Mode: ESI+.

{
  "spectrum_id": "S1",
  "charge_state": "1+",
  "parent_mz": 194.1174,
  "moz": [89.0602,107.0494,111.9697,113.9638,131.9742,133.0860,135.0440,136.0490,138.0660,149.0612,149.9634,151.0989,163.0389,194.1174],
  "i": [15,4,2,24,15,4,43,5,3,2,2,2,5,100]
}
Ion formula C11H16NO2+; adduct and structure open. Confidence 0.99. RT = 272 s.
Fragment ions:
  107.0494 C7H7O+
  135.0440 C8H7O2+
  194.1174 C11H16NO2+ precursor

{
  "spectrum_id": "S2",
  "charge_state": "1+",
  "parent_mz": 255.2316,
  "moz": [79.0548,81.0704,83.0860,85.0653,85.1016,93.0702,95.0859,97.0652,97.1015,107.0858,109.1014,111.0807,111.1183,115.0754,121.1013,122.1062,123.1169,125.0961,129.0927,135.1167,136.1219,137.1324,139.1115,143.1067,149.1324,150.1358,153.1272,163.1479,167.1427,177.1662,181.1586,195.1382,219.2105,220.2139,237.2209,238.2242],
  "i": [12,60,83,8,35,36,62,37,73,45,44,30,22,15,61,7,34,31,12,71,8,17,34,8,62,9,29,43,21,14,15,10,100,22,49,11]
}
Ion formula C16H31O2+; adduct and structure open. Confidence 1.00. RT = 314 s.
Fragment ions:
  79.0548 C6H7+
  81.0704 C6H9+
  83.0860 C6H11+
  85.0653 C5H9O+
  85.1016 C6H13+
  93.0702 C7H9+
  95.0859 C7H11+
  97.0652 C6H9O+
  97.1015 C7H13+
  107.0858 C8H11+
  109.1014 C8H13+
  111.0807 C7H11O+
  115.0754 C6H11O2+
  121.1013 C9H13+
  123.1169 C9H15+
  125.0961 C8H13O+
  135.1167 C10H15+
  137.1324 C10H17+
  139.1115 C9H15O+
  143.1067 C8H15O2+
  153.1272 C10H17O+
  167.1427 C11H19O+
  181.1586 C12H21O+
  219.2105 C16H27+
  237.2209 C16H29O+

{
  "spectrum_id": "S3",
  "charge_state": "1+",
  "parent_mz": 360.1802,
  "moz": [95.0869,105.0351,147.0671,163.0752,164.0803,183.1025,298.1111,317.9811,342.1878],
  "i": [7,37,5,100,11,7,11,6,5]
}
Ion formula C20H26NO5+; adduct and structure open. Another ion of the same compound would help confirm this. Confidence 0.96. RT = 288 s.
Fragment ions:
  163.0752 C10H11O2+
  183.1025 C10H15O3+

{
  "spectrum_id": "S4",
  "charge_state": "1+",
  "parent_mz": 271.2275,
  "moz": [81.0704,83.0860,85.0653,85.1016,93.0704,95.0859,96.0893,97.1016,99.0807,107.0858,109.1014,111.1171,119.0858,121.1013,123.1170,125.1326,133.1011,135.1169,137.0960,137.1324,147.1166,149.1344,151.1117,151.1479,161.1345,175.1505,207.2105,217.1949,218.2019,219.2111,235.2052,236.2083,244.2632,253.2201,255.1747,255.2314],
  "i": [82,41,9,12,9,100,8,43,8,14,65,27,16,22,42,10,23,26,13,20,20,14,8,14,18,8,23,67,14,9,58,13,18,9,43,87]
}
Likely formula C16H30O3 ([M+H]+, ion C16H31O3+). Confidence 0.92. RT = 325 s.
Fragment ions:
  81.0704 C6H9+
  83.0860 C6H11+
  85.0653 C5H9O+
  85.1016 C6H13+
  93.0704 C7H9+
  95.0859 C7H11+
  97.1016 C7H13+
  99.0807 C6H11O+
  107.0858 C8H11+
  109.1014 C8H13+
  111.1171 C8H15+
  119.0858 C9H11+
  121.1013 C9H13+
  123.1170 C9H15+
  125.1326 C9H17+
  133.1011 C10H13+
  135.1169 C10H15+
  137.0960 C9H13O+
  137.1324 C10H17+
  147.1166 C11H15+
  151.1479 C11H19+
  207.2105 C15H27+
  217.1949 C16H25+

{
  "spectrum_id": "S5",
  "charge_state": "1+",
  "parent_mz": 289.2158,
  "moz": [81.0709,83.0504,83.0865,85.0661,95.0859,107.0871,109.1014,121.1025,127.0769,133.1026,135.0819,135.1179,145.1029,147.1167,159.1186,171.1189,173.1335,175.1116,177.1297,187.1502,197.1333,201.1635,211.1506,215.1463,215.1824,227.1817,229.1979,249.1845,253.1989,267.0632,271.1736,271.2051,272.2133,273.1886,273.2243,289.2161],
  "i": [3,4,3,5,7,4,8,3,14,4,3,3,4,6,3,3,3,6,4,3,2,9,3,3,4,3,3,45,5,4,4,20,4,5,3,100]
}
Ion formula C19H29O2+; adduct and structure open. Confidence 0.96. RT = 310 s.
Fragment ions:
  81.0709 C6H9+
  83.0865 C6H11+
  95.0859 C7H11+
  109.1014 C8H13+
  135.1179 C10H15+
  147.1167 C11H15+
  173.1335 C13H17+
  175.1116 C12H15O+
  201.1635 C15H21+
  249.1845 C16H25O2+
  289.2161 C19H29O2+ precursor

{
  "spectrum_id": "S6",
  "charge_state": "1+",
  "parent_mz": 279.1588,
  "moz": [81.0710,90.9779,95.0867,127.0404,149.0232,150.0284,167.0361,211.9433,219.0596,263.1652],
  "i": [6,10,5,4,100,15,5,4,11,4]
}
Likely formula C16H22O4 ([M+H]+, ion C16H23O4+). Confidence 0.92. RT = 276 s.
Fragment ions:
  81.0710 C6H9+
  95.0867 C7H11+
  149.0232 C8H5O3+
Structure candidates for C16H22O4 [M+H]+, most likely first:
  Dibutyl phthalate, CCCCOC(=O)c1ccccc1C(=O)OCCCC, p=10%
  Diisobutyl phthalate, CC(C)COC(=O)c1ccccc1C(=O)OCC(C)C, p=6%
  Octyl hydrogen phthalate, CCCCCCCCOC(=O)c1ccccc1C(=O)O, p=5%
  none of these, p=79%

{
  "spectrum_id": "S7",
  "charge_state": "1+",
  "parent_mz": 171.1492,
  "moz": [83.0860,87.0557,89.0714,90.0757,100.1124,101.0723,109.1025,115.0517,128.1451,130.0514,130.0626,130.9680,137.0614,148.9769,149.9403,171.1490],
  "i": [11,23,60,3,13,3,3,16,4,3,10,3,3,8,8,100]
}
Likely formula C9H18N2O ([M+H]+, ion C9H19N2O+). Confidence 0.90. RT = 318 s.
Fragment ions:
  83.0860 C6H11+
  87.0557 C3H7N2O+
  89.0714 C3H9N2O+
  100.1124 C6H14N+
  171.1490 C9H19N2O+ precursor
Structure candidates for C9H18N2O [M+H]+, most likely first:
  1-Cyclohexyl-3-ethylurea, CCNC(=O)NC1CCCCC1, p=13%
  none of these, p=87%

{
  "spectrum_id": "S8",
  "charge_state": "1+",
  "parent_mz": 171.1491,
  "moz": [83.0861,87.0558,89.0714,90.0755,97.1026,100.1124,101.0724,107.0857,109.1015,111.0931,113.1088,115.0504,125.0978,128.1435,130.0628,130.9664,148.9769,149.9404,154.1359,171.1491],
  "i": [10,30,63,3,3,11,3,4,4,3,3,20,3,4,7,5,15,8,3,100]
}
Likely formula C9H18N2O ([M+H]+, ion C9H19N2O+). Confidence 0.91. RT = 311 s.
Fragment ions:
  83.0861 C6H11+
  87.0558 C3H7N2O+
  89.0714 C3H9N2O+
  100.1124 C6H14N+
  107.0857 C8H11+
  109.1015 C8H13+
  128.1435 C8H18N+
  171.1491 C9H19N2O+ precursor
Structure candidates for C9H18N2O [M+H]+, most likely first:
  1-Cyclohexyl-3-ethylurea, CCNC(=O)NC1CCCCC1, p=13%
  none of these, p=87%

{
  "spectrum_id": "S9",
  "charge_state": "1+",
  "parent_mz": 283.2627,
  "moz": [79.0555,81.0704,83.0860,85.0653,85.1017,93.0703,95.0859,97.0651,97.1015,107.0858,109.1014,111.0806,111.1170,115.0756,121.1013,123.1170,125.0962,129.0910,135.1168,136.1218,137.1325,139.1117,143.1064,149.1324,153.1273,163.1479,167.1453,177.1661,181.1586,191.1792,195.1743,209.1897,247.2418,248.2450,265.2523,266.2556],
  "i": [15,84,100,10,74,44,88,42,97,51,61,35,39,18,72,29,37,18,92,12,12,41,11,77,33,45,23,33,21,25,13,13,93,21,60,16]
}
Ion formula C18H35O2+; adduct and structure open. Confidence 1.00. RT = 330 s.
Fragment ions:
  81.0704 C6H9+
  83.0860 C6H11+
  85.0653 C5H9O+
  85.1017 C6H13+
  93.0703 C7H9+
  95.0859 C7H11+
  97.0651 C6H9O+
  97.1015 C7H13+
  107.0858 C8H11+
  109.1014 C8H13+
  111.0806 C7H11O+
  111.1170 C8H15+
  115.0756 C6H11O2+
  121.1013 C9H13+
  123.1170 C9H15+
  125.0962 C8H13O+
  129.0910 C7H13O2+
  135.1168 C10H15+
  137.1325 C10H17+
  139.1117 C9H15O+
  143.1064 C8H15O2+
  149.1324 C11H17+
  153.1273 C10H17O+
  181.1586 C12H21O+
  195.1743 C13H23O+
  209.1897 C14H25O+
  247.2418 C18H31+
  265.2523 C18H33O+

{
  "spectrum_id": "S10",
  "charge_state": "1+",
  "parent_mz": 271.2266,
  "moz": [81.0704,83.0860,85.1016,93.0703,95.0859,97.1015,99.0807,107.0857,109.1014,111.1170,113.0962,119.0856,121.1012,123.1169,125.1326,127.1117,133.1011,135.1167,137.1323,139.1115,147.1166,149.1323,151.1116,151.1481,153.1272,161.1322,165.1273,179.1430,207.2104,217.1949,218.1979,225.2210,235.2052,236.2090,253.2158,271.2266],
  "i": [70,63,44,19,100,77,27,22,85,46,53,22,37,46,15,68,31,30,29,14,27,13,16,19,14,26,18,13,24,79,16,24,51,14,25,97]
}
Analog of 12-Hydroxy lauric acid (O=C(O)CCCCCCCCCCCO); mass difference +54.0470, +C4H6. So [M+H]+ of C16H30O3. The formula is firmer than the structure. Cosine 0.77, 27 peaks. RT = 319 s.
Fragment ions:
  81.0704 C6H9+
  83.0860 C6H11+
  85.1016 C6H13+
  93.0703 C7H9+
  95.0859 C7H11+
  97.1015 C7H13+
  99.0807 C6H11O+
  107.0857 C8H11+
  109.1014 C8H13+
  111.1170 C8H15+
  113.0962 C7H13O+
  121.1012 C9H13+
  123.1169 C9H15+
  125.1326 C9H17+
  127.1117 C8H15O+
  133.1011 C10H13+
  135.1167 C10H15+
  137.1323 C10H17+
  139.1115 C9H15O+
  147.1166 C11H15+
  149.1323 C11H17+
  151.1481 C11H19+
  153.1272 C10H17O+
  217.1949 C16H25+
  235.2052 C16H27O+
  253.2158 C16H29O2+
  271.2266 C16H31O3+ precursor

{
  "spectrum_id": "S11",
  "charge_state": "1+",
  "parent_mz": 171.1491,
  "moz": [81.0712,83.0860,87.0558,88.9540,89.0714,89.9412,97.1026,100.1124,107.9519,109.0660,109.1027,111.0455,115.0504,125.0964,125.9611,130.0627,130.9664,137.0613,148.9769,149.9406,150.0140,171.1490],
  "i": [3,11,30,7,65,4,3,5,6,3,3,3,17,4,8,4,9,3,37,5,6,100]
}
Likely formula C9H18N2O ([M+H]+, ion C9H19N2O+). Confidence 0.91. RT = 275 s.
Fragment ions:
  83.0860 C6H11+
  87.0558 C3H7N2O+
  89.0714 C3H9N2O+
  100.1124 C6H14N+
  125.0964 C8H13O+
  171.1490 C9H19N2O+ precursor
Structure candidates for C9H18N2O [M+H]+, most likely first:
  1-Cyclohexyl-3-ethylurea, CCNC(=O)NC1CCCCC1, p=13%
  none of these, p=87%

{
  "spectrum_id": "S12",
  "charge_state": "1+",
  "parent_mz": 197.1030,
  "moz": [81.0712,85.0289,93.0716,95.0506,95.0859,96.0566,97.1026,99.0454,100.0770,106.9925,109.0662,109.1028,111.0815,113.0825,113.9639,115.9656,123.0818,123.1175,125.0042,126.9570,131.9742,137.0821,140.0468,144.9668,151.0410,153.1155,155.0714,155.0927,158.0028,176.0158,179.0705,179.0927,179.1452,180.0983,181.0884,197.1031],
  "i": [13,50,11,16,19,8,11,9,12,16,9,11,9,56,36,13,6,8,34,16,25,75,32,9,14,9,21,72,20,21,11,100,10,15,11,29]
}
Likely formula C8H12N4O2 ([M+H]+, ion C8H13N4O2+). Confidence 0.92. RT = 283 s.
Fragment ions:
  85.0289 C4H5O2+
  96.0566 C4H6N3+
  113.0825 C4H9N4+
  137.0821 C6H9N4+
  155.0927 C6H11N4O+
  179.0927 C8H11N4O+
  197.1031 C8H13N4O2+ precursor

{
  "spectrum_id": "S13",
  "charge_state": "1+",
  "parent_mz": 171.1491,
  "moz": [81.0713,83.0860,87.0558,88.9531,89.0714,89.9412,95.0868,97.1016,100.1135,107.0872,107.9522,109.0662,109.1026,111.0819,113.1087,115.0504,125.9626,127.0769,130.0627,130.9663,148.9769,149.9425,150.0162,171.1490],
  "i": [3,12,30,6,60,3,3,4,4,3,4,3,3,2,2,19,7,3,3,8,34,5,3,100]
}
Likely formula C9H18N2O ([M+H]+, ion C9H19N2O+). Confidence 0.91. RT = 281 s.
Fragment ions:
  83.0860 C6H11+
  87.0558 C3H7N2O+
  89.0714 C3H9N2O+
  97.1016 C7H13+
  171.1490 C9H19N2O+ precursor
Structure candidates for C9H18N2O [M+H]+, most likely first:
  1-Cyclohexyl-3-ethylurea, CCNC(=O)NC1CCCCC1, p=13%
  none of these, p=87%

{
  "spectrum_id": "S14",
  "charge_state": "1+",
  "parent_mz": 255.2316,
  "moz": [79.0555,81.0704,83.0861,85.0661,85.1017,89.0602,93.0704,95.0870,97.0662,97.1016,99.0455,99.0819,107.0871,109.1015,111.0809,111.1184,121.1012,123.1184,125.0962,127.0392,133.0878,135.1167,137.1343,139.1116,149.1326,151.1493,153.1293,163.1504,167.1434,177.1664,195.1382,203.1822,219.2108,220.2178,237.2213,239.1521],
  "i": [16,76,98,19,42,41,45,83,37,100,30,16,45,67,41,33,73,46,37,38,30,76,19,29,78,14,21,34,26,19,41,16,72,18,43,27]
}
Ion formula C16H31O2+; adduct and structure open. Class: Fatty Acyls. Confidence 1.00. RT = 309 s.
Fragment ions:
  81.0704 C6H9+
  83.0861 C6H11+
  85.1017 C6H13+
  93.0704 C7H9+
  97.1016 C7H13+
  109.1015 C8H13+
  111.0809 C7H11O+
  121.1012 C9H13+
  125.0962 C8H13O+
  135.1167 C10H15+
  139.1116 C9H15O+
  151.1493 C11H19+
  167.1434 C11H19O+
  219.2108 C16H27+
  237.2213 C16H29O+

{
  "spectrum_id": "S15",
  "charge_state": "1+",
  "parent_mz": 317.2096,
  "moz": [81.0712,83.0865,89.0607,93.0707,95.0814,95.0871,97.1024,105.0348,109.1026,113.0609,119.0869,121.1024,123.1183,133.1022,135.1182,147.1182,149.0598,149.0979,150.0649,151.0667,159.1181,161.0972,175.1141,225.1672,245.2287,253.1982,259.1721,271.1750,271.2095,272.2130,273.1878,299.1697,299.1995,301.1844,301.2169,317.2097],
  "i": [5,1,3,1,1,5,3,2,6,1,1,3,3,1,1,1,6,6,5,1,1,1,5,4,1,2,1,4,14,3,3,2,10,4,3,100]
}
No annotation. RT = 310 s

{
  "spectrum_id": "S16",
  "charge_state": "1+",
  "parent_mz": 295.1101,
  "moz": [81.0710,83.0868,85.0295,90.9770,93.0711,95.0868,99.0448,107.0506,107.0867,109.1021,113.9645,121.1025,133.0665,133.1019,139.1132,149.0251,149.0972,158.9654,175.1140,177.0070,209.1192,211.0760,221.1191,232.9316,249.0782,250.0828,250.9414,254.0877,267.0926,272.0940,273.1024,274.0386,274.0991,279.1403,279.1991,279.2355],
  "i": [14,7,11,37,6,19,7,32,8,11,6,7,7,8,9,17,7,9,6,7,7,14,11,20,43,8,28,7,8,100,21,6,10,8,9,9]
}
Not annotated. RT = 290 s

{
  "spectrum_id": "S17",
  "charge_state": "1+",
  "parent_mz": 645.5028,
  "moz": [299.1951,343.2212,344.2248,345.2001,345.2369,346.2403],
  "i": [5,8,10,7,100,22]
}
No confident match or formula. RT = 330 s

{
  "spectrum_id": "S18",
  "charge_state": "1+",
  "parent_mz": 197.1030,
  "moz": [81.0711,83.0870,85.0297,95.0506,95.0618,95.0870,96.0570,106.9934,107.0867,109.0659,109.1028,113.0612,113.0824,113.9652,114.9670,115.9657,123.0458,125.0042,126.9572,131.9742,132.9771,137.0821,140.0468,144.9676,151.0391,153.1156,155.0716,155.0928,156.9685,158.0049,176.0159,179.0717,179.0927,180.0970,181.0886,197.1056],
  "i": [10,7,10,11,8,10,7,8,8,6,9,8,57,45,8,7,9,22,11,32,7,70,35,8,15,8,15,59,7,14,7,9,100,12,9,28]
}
Likely formula C8H12N4O2 ([M+H]+, ion C8H13N4O2+). Confidence 0.93. RT = 289 s.
Fragment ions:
  113.0824 C4H9N4+
  137.0821 C6H9N4+
  155.0928 C6H11N4O+
  179.0927 C8H11N4O+
  197.1056 C8H13N4O2+ precursor

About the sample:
Instrument: Orbitrap (Q-Exactive)
Study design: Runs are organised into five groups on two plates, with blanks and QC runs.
Run type: blank
